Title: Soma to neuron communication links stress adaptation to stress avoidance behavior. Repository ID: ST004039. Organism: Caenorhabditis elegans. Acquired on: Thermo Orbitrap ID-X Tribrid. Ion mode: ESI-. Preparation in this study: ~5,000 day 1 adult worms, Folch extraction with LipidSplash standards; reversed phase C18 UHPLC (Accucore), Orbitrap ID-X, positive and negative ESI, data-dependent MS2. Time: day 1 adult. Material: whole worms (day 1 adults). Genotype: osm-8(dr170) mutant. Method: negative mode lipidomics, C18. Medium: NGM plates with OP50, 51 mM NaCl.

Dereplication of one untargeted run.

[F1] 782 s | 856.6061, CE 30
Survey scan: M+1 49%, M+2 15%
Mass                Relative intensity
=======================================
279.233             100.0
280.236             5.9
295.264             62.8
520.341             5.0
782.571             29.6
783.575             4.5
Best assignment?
Head-group and chain ions give phosphatidylcholine: PC 18:2_19:1, C45H84NO8P, [M+CH3COO]-.
Assigned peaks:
  m/z 782.571 C44H81NO8P- (loss of C3H6O2)
  m/z 520.341 C26H51NO7P-
  m/z 295.264 C19H35O2-
  m/z 279.233 C18H31O2-

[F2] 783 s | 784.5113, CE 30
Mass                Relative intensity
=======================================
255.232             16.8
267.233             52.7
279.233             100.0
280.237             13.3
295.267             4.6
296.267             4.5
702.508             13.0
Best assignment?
Likely formula C42H76NO10P ([M-H]-, ion C42H75NO10P-). Likely class: Glycerophospholipids.
Assigned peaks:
  m/z 702.508 C38H73NO8P- (loss of C4H2O2)
  m/z 279.233 C18H31O2-
  m/z 267.233 C17H31O2-
  m/z 255.232 C16H31O2-

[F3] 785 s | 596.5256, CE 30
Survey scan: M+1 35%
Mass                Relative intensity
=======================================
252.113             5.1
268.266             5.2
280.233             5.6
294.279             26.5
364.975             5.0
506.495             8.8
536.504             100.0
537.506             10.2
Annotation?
Likely formula C34H67NO3 ([M+CH3COO]-, ion C36H70NO5-). Likely class: Sphingolipids.
Assigned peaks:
  m/z 536.504 C34H66NO3- (loss of C2H4O2)
  m/z 506.495 C33H64NO2- (loss of C3H6O3)

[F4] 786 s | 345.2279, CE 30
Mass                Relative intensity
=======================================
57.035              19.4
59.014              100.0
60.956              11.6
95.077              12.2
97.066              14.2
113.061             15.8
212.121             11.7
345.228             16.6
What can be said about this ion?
Composition C18H33O6-; not identified further.
Assigned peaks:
  m/z 345.228 C18H33O6- (precursor)
  m/z 212.121 C15H16O-•
  m/z 113.061 C6H9O2-
  m/z 97.066 C6H9O-
  m/z 59.014 C2H3O2-
  m/z 57.035 C3H5O-

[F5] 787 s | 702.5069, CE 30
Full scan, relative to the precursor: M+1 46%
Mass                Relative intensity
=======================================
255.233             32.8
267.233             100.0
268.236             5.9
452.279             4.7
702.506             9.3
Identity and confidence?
phosphatidylethanolamine; PE 16:0_17:1; C38H74NO8P; [M-H]-. Double-bond positions are not determined.
Assigned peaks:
  m/z 702.506 C38H73NO8P- (precursor)
  m/z 452.279 C21H43NO7P-
  m/z 267.233 C17H31O2-
  m/z 255.233 C16H31O2-

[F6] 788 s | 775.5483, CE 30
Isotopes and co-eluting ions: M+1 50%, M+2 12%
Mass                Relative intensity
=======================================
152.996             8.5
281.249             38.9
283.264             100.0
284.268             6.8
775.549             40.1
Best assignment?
Lipid: PG 18:0_18:1 (C42H81O10P, [M-H]-).
Assigned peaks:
  m/z 775.549 C42H80O10P- (precursor)
  m/z 283.264 C18H35O2-
  m/z 281.249 C18H33O2-
  m/z 152.996 C3H6O5P-

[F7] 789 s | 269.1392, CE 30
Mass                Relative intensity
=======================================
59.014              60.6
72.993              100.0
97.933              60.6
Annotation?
Composition C14H21O5-; not identified further.
Assigned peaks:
  m/z 72.993 C2HO3-
  m/z 59.014 C2H3O2-

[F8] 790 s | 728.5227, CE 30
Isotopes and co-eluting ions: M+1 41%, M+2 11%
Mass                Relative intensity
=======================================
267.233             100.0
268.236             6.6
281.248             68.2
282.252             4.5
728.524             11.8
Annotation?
phosphatidylethanolamine; PE 17:1_18:1; C40H76NO8P; [M-H]-.
Assigned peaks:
  m/z 728.524 C40H75NO8P- (precursor)
  m/z 281.248 C18H33O2-
  m/z 267.233 C17H31O2-

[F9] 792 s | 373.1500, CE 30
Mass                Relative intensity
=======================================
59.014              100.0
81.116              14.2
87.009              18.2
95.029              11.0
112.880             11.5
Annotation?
Composition C17H25O9-; not identified further.
Assigned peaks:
  m/z 87.009 C3H3O3-
  m/z 59.014 C2H3O2-

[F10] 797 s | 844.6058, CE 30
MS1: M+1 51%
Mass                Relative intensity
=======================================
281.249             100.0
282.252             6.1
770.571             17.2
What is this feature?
Level 3: PC 18:1_18:1 | C44H84NO8P | [M+CH3COO]-.
Assigned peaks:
  m/z 770.571 C43H81NO8P- (loss of C3H6O2)
  m/z 281.249 C18H33O2-

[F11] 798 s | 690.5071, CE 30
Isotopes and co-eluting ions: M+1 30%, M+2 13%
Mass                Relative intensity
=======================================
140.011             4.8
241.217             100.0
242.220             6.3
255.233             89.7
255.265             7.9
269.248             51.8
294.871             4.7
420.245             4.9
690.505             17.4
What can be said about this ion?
Fragments are those of a phosphatidylethanolamine. Mass fits PE 32:0, C37H74NO8P, as [M-H]-.
Assigned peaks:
  m/z 690.505 C37H73NO8P- (precursor)
  m/z 269.248 C17H33O2-
  m/z 255.233 C16H31O2-
  m/z 241.217 C15H29O2-
  m/z 140.011 C2H7NO4P-

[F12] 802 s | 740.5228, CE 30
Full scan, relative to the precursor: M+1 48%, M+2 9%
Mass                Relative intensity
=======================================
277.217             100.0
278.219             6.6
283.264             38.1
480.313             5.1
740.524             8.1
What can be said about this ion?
[M-H]- of PE 18:0_18:3, C41H76NO8P (rule-based lipid annotation).
Assigned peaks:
  m/z 740.524 C41H75NO8P- (precursor)
  m/z 283.264 C18H35O2-
  m/z 277.217 C18H29O2-
